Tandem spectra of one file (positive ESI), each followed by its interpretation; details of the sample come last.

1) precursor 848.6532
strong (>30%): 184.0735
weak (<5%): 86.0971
Lipid PC O-42:6 (C50H90NO7P, [M+H]+); chains and positions are not fixed. (p = 0.93). Eluted at 10.2 min. Collision energy 25.
Assigned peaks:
  184.0735 C5H15NO4P+
  86.0971 C5H12N+

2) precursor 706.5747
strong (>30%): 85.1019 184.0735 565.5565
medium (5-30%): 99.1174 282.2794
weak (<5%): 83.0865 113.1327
The ion is C39H81NO7P+. Class: Glycerophospholipids. (p = 0.99). Eluted at 11.6 min. Collision energy 25.
Assigned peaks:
  565.5565 C37H73O3+
  184.0735 C5H15NO4P+
  113.1327 C8H17+
  99.1174 C7H15+
  85.1019 C6H13+
  83.0865 C6H11+

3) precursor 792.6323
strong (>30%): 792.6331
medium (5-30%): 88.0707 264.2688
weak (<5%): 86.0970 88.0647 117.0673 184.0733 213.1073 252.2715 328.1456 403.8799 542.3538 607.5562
Not annotated. Eluted at 11.5 min. Collision energy 25.

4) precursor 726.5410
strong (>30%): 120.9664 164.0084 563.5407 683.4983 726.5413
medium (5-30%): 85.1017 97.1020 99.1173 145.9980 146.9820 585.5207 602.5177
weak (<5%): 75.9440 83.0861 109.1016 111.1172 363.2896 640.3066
Likely formula C39H78NO7P ([M+Na]+, ion C39H78NNaO7P+). Class: Glycerophospholipids. (p = 0.96). Eluted at 10.6 min. Collision energy 25.
Assigned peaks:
  726.5413 precursor
  602.5177 C38H68NO4+
  363.2896 C21H40NaO3+
  164.0084 C2H8NNaO4P+
  146.9820 C2H5NaO4P+
  145.9980 C2H6NNaO3P+
  111.1172 C8H15+
  109.1016 C8H13+
  99.1173 C7H15+
  97.1020 C7H13+
  85.1017 C6H13+

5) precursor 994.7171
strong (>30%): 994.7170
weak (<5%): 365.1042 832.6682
Likely formula C54H101NO13 ([M+Na]+, ion C54H101NNaO13+). Class: Sphingolipids. (p = 0.97). Eluted at 11.5 min. Collision energy 25.
Assigned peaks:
  994.7170 precursor
  832.6682 C48H91NNaO8+
  365.1042 C21H17O6+

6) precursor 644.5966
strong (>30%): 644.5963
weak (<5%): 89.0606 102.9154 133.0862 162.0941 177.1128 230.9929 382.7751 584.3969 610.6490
Lipid Cer 40:1;O2 (C40H79NO3, [M+Na]+); chains and positions are not fixed. Another ion of the same compound would help confirm this. (p = 0.92). Eluted at 12.3 min. Collision energy 25.

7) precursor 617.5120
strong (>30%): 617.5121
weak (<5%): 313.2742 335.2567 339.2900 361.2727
Best ion formula, uncertain: C37H70NaO5+. Eluted at 11.8 min. Collision energy 25.
Assigned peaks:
  617.5121 precursor
  361.2727 C21H38NaO3+
  339.2900 C21H39O3+
  335.2567 C19H36NaO3+
  313.2742 C19H37O3+

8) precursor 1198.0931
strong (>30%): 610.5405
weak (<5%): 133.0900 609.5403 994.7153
No annotation. Eluted at 11.1 min. Collision energy 25.

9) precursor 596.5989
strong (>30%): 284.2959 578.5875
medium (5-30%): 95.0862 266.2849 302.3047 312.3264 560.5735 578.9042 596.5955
C38H77NO3, seen as [M+H]+: Cer 38:0;O2. Only the total of carbons and double bonds is known. (ceramide). Eluted at 12.3 min. Collision energy 25.
Assigned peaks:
  596.5955 precursor
  284.2959 C18H38NO+
  266.2849 C18H36N+
  95.0862 C7H11+

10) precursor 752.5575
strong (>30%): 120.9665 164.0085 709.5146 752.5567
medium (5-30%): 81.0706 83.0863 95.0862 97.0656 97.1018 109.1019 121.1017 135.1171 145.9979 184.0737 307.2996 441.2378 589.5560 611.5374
The ion is C41H80NNaO7P+. Class: Glycerophospholipids. Another ion of the same compound would help confirm this. (p = 0.98). Eluted at 11.6 min. Collision energy 25.
Assigned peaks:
  752.5567 precursor
  589.5560 C37H74NaO3+
  307.2996 C19H40NaO+
  164.0085 C2H8NNaO4P+
  145.9979 C2H6NNaO3P+
  135.1171 C10H15+
  121.1017 C9H13+
  109.1019 C8H13+
  97.1018 C7H13+
  97.0656 C6H9O+
  95.0862 C7H11+
  83.0863 C6H11+
  81.0706 C6H9+

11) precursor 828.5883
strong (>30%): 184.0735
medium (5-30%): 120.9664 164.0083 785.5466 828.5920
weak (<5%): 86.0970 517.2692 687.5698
The ion is C47H84NNaO7P+. Class: Glycerophospholipids. Another ion of the same compound would help confirm this. (p = 0.90). Eluted at 11.3 min. Collision energy 25.
Assigned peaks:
  828.5920 precursor
  164.0083 C2H8NNaO4P+
  86.0970 C5H12N+

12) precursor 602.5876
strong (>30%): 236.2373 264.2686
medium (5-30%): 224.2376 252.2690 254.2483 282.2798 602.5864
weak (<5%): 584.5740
Lipid: Cer 40:2;O2 (C40H77NO3, [M+H-H2O]+). Sum composition; the individual chains are not resolved. Eluted at 11.9 min. Collision energy 25.
Assigned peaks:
  602.5864 precursor
  282.2798 C18H36NO+
  254.2483 C16H32NO+
  252.2690 C17H34N+
  224.2376 C15H30N+

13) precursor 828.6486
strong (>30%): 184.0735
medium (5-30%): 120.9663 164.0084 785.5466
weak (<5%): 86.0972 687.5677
The ion is C47H91NO8P+. Class: Glycerophospholipids. (p = 0.99). Eluted at 11.3 min. Collision energy 25.
Assigned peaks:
  184.0735 C5H15NO4P+
  86.0972 C5H12N+

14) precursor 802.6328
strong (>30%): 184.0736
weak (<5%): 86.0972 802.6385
PC 37:1, C45H88NO8P, [M+H]+; phosphatidylcholine by its class-specific fragments. Only the total of carbons and double bonds is known. Eluted at 11.2 min. Collision energy 25.
Assigned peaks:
  802.6385 precursor
  184.0736 C5H15NO4P+
  86.0972 C5H12N+

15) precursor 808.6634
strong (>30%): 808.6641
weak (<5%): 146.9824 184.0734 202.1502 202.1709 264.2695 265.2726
Head-group and chain ions give hexosylceramide: HexCer 18:1;O2/24:2, C48H89NO8, [M+H]+. Eluted at 12.5 min. Collision energy 25.
Assigned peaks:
  808.6641 precursor
  264.2695 C18H34N+

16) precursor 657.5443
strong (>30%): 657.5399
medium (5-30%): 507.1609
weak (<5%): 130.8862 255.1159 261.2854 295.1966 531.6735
Unassigned. Eluted at 12.3 min. Collision energy 25.

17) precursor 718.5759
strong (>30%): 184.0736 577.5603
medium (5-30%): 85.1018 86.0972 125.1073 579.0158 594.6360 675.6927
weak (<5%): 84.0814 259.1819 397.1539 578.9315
The ion is C40H81NO7P+. Class: Glycerophospholipids. (p = 0.98). Eluted at 11.2 min. Collision energy 25.
Assigned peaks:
  184.0736 C5H15NO4P+
  86.0972 C5H12N+
  85.1018 C6H13+
  84.0814 C5H10N+

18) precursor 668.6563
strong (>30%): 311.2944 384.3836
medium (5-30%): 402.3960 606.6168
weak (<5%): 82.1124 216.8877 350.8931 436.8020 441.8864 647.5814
No confident match or formula. Eluted at 12.3 min. Collision energy 25.

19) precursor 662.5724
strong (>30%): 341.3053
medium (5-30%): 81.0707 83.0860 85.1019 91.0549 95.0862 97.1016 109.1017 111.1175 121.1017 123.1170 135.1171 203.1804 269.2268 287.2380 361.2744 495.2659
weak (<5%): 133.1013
Lipid DG 18:0_20:4 (C41H72O5, [M+NH4]+), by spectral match. Class: diacylglycerol. Eluted at 11.7 min. Collision energy 25.
Assigned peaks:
  361.2744 C23H37O3+
  287.2380 C20H31O+
  269.2268 C20H29+
  203.1804 C15H23+
  135.1171 C10H15+
  133.1013 C10H13+
  123.1170 C9H15+
  121.1017 C9H13+
  111.1175 C8H15+
  109.1017 C8H13+
  97.1016 C7H13+
  95.0862 C7H11+
  91.0549 C7H7+

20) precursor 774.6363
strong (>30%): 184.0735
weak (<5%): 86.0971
Likely formula C44H88NO7P ([M+H]+, ion C44H89NO7P+). Class: Glycerophospholipids. (p = 0.97). Eluted at 11.5 min. Collision energy 25.
Assigned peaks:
  184.0735 C5H15NO4P+

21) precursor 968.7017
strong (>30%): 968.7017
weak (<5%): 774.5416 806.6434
Lipid Hex2Cer 40:1;O2 (C52H99NO13, [M+Na]+); chains and positions are not fixed. Another ion of the same compound would help confirm this. (p = 0.93). Eluted at 11.6 min. Collision energy 25.
Assigned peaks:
  968.7017 precursor
  774.5416 C41H76NO12+

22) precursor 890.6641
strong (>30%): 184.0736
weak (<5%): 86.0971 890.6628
Lipid PC 44:6 (C52H92NO8P, [M+H]+); chains and positions are not fixed. (p = 0.92). Eluted at 10.4 min. Collision energy 25.
Assigned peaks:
  890.6628 precursor
  184.0736 C5H15NO4P+
  86.0971 C5H12N+

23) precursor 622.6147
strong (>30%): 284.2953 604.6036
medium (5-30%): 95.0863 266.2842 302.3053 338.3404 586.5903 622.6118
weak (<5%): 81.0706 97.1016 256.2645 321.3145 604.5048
Likely formula C40H79NO3 ([M+H]+, ion C40H80NO3+). Class: Sphingolipids. (p = 0.98). Eluted at 12.3 min. Collision energy 25.
Assigned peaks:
  622.6118 precursor
  604.6036 C40H78NO2+
  284.2953 C18H38NO+
  256.2645 C16H34NO+
  97.1016 C7H13+
  95.0863 C7H11+
  81.0706 C6H9+

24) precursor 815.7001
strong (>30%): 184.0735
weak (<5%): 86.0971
Likely formula C47H95N2O6P ([M+H]+, ion C47H96N2O6P+). Class: Sphingolipids. (p = 0.95). Eluted at 12.0 min. Collision energy 25.
Assigned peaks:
  184.0735 C5H15NO4P+

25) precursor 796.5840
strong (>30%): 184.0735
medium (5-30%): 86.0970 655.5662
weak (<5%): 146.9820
The ion is C45H83NO8P+. Class: Glycerophospholipids. (p = 1.00). Eluted at 10.7 min. Collision energy 25.
Assigned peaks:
  184.0735 C5H15NO4P+
  86.0970 C5H12N+

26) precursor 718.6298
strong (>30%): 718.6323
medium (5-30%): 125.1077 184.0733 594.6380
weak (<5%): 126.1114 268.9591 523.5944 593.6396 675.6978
No confident match or formula. Eluted at 12.5 min. Collision energy 25.

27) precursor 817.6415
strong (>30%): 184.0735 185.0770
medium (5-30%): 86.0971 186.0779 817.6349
Not annotated. Eluted at 10.6 min. Collision energy 25.

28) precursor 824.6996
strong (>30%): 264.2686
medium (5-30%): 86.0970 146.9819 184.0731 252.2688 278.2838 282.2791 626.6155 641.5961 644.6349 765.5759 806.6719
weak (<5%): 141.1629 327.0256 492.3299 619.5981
Lipid: HexCer 18:1;O2/25:1 (C49H93NO8, [M+H]+). Double-bond positions are not determined. Eluted at 12.5 min. Collision energy 25.

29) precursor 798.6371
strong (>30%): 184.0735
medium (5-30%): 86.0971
Level 3: PC O-38:3 | C46H88NO7P | [M+H]+. Eluted at 10.9 min. Collision energy 25.
Assigned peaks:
  184.0735 C5H15NO4P+
  86.0971 C5H12N+

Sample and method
Instrument: Thermo Q Exactive Orbitrap
Run type: pooled QC
Method: positive ion mode
Run details: chromatography: Reversed phase; ACQUITY UPLC CSH C18 (150 x 2.1mm,1.7um); material: Renal cancer cells (RCC4)
Dataset: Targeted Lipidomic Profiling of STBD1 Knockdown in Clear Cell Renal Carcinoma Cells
